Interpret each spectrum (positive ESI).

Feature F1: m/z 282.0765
strong (>30%): 238.0866 [C15H12NO2+ (CO2 lost)] 282.0765 [C16H12NO4+ precursor]
medium (5-30%): 210.0553 [C13H8NO2+ (C3H4O2 lost)] 239.0900
weak (<5%): 210.0917
Call: Composition C16H12NO4+; not identified further. (p = 0.98). Observed at 0.5 min.

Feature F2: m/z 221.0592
strong (>30%): 186.0902 [C10H10N4+•] 221.0591 [C10H10ClN4+ precursor]
medium (5-30%): 119.0493 178.1227 185.0823 [C10H9N4+ (HCl lost)]
weak (<5%): 58.0657 90.9767 91.0543 [C7H7+] 107.0605 108.0683 135.0443 163.0393 169.0633 187.0937
Call: Likely formula C10H9ClN4 ([M+H]+, ion C10H10ClN4+). (p = 0.92). Observed at 0.8 min.
Candidates for C10H9ClN4 [M+H]+, with the chance of each: 0.27 4-N-(5-chloropyrimidin-2-yl)benzene-1,4-diamine, Nc1ccc(Nc2ncc(Cl)cn2)cc1; 0.12 Nc1ccc(Nc2nccc(Cl)n2)cc1 (in silico); 0.03 4-N-(6-chloropyridazin-3-yl)benzene-1,4-diamine, Nc1ccc(Nc2ccc(Cl)nn2)cc1; 0.58 not listed

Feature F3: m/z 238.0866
strong (>30%): 238.0865 [C15H12NO2+ precursor]
medium (5-30%): 105.0337 [C7H5O+] 149.0599 [C9H9O2+ (C6H3N lost)] 163.0756
weak (<5%): 58.0656 59.0497 60.0813 84.9597 87.0441 90.9767 101.0599 115.0754 117.8593 133.0859 135.0443 [C8H7O2+] 179.0331 194.1172 210.0553 [C13H8NO2+ (C2H4 lost)] 210.0917 [C14H12NO+ (CO lost)] 216.9504
Call: Composition C15H12NO2+; not identified further. (p = 0.99). Observed at 0.8 min.

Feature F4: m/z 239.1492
strong (>30%): 89.0599 [C4H9O2+] 105.0337 [C7H5O+] 133.0861 [C6H13O3+] 149.0599 163.0755
medium (5-30%): 59.0496 [C3H7O+] 60.0812 101.0598 [C5H9O2+] 106.0370 239.1493 [C10H23O6+ precursor]
weak (<5%): 58.0655 73.0287 87.0443 90.0631 90.9766 109.0649 119.0861 134.0894 135.0440 137.0598 [C8H9O2+] 139.8756 150.0633 151.0967 158.1539 177.1123 179.9915 181.0496 189.7768 195.1226 214.9717 216.9506
Call: Likely formula C10H22O6 ([M+H]+, ion C10H23O6+). (p = 0.95). Observed at 0.9 min.
Candidates for C10H22O6 [M+H]+, with the chance of each: 0.30 pentaethylene glycol, OCCOCCOCCOCCOCCO; 0.70 not listed

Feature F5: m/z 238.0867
strong (>30%): 105.0337 [C7H5O+] 149.0600 [C9H9O2+ (C6H3N lost)] 163.0755 238.0867 [C15H12NO2+ precursor]
medium (5-30%): 59.0497 101.0600 135.0442 [C8H7O2+]
weak (<5%): 57.0340 58.0656 60.0531 60.0815 62.0185 73.0288 93.0749 141.0378 150.0634 161.1140 181.0498 194.1181 214.9229 216.9512
Call: Composition C15H12NO2+; not identified further. (p = 0.99). Observed at 1.2 min.

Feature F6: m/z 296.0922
strong (>30%): 296.0921 [C17H14NO4+ precursor]
weak (<5%): 52.9801 78.0024 84.8856 90.8941 90.9766 150.1280 209.0838 [C14H11NO+•] 232.9280 236.0709 [C15H10NO2+ (C2H4O2 lost)] 254.0391 254.0813 [C15H12NO3+ (C2H2O lost)] 268.0607 [C15H10NO4+ (C2H4 lost)] 268.0969 [C16H14NO3+ (CO lost)] 275.2384
Call: Composition C17H14NO4+; not identified further. (p = 0.90). Observed at 1.9 min.

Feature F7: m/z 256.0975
strong (>30%): 89.0599 149.0599 [C9H9O2+] 212.1072 [C14H14NO+ (CO2 lost)] 238.0869 [C15H12NO2+ (H2O lost)] 256.0977 [C15H14NO3+ precursor]
medium (5-30%): 60.9165 65.0227 [CH5O3+] 66.0605 105.0337 [C7H5O+] 107.0858 133.0862 134.0444 137.0964 142.0472 150.0636 163.0757 [C10H11O2+ (C5H3NO lost)] 213.1108 224.8429 232.9287 239.1492 247.2314
Call: Formula only (level 4): C15H13NO3, [M+H]+. Observed at 2.0 min.

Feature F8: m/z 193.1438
strong (>30%): 59.0497 [C3H7O+]
medium (5-30%): 57.0341 [C3H5O+] 58.0657 135.0443
weak (<5%): 60.0531 117.0912 133.0650
Call: Likely formula C9H20O4 ([M+H]+, ion C9H21O4+). Class: Organooxygen compounds. (p = 0.99). Observed at 2.0 min.
Candidates for C9H20O4 [M+H]+, with the chance of each: 0.34 2-[2-(2-hydroxypropoxy)propoxy]propan-1-ol, CC(O)COC(C)COC(C)CO; 0.28 3-[3-(3-hydroxypropoxy)propoxy]propan-1-ol, OCCCOCCCOCCCO; 0.05 1-[2-(2-hydroxypropoxy)propoxy]propan-2-ol, CC(O)COCC(C)OCC(C)O; 0.33 not listed

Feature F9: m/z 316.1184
strong (>30%): 149.0600 [C9H9O2+] 240.1022 [C15H14NO2+ (C2H4O3 lost)] 272.1285 [C16H18NO3+ (CO2 lost)]
medium (5-30%): 198.0916 [C13H12NO+] 241.1057 273.1318 316.1183 [C17H18NO5+ precursor]
weak (<5%): 105.0337 [C7H5O+] 150.0632 212.1073 284.0921 298.1081
Call: Likely formula C17H17NO5 ([M+H]+, ion C17H18NO5+). (p = 0.88). Observed at 2.1 min.

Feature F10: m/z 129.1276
strong (>30%): 69.0703 [C5H9+ (C3H8O lost)] 111.1170 [C8H15+ (H2O lost)]
medium (5-30%): 55.0548 [C4H7+ (C4H10O lost)] 57.0705 [C4H9+ (C4H8O lost)] 71.9297 72.9375 74.0968 78.9973 83.0858 [C6H11+ (C2H6O lost)] 84.0446 84.0810 87.0043 88.0759 88.9528 89.9400 97.0078 102.0220 107.9506 113.9639 120.0236 125.9613
weak (<5%): 55.9349 60.0449 60.9581 70.0656 70.0736 71.0495 [C4H7O+ (C4H10 lost)] 74.0241 84.9599 85.0649 88.1121 106.9634 107.0009 111.0806 112.0759 112.1204
Call: Likely formula C8H16O ([M+H]+, ion C8H17O+). (p = 0.91). Observed at 2.1 min.

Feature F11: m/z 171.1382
strong (>30%): 71.0496 [C4H7O+] 100.1122 130.9667 148.9772 171.1381 [C10H19O2+ precursor]
medium (5-30%): 55.0548 [C4H7+] 67.0547 [C5H7+] 69.0703 [C5H9+] 79.0545 [C6H7+ (C4H12O2 lost)] 81.0702 [C6H9+ (C4H10O2 lost)] 83.0858 [C6H11+ (C4H8O2 lost)] 84.9599 85.0650 [C5H9O+ (C5H10O lost)] 88.9527 89.0711 89.9400 93.0700 [C7H9+ (C3H10O2 lost)] 95.0856 [C7H11+ (C3H8O2 lost)] 97.0649 [C6H9O+ (C4H10O lost)] 107.0856 [C8H11+ (C2H8O2 lost)] 107.9506 109.1014 [C8H13+ (C2H6O2 lost)] 111.0806 [C7H11O+ (C3H8O lost)] 125.0963 [C8H13O+ (C2H6O lost)] 125.9611 135.1171 [C10H15+ (2 H2O lost)] 153.0913 153.1275 [C10H17O+ (H2O lost)]
weak (<5%): 57.0341 72.0448 72.0529 98.9843 108.0889 128.1434 142.1467 149.9614
Call: Likely formula C10H18O2 ([M+H]+, ion C10H19O2+). (p = 0.94). Observed at 2.2 min.

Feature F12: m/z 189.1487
strong (>30%): 71.0496 [C4H7O+] 171.1382 [C10H19O2+ (H2O lost)]
medium (5-30%): 67.0547 [C5H7+] 69.0704 [C5H9+] 79.0545 [C6H7+] 85.0650 [C5H9O+] 93.0701 [C7H9+ (C3H12O3 lost)] 97.0650 [C6H9O+ (C4H12O2 lost)] 107.0857 [C8H11+ (C2H10O3 lost)] 111.0806 [C7H11O+ (C3H10O2 lost)] 125.0963 [C8H13O+ (C2H8O2 lost)] 135.1171 [C10H15+ (3 H2O lost)] 153.0914 153.1276 [C10H17O+ (2 H2O lost)]
weak (<5%): 55.0548 72.0529 81.0701 [C6H9+] 83.0858 [C6H11+] 95.0857 109.1014 [C8H13+ (C2H8O3 lost)] 118.9495 171.1017 172.1414
Call: Likely formula C10H20O3 ([M+H]+, ion C10H21O3+). (p = 0.97). Observed at 2.3 min.
Candidates for C10H20O3 [M+H]+, with the chance of each: 0.06 10-Hydroxydecanoic acid, O=C(O)CCCCCCCCCO; 0.04 2,6-Dimethyl-7-octene-2,3,6-triol, C=CC(C)(O)CCC(O)C(C)(C)O; 0.90 not listed

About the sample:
Instrument: Q Exactive
Run type: pooled QC
Method: C18 positive mode DDA Q Exactive
Data set: Maternal Infant Mouse Antibiotics
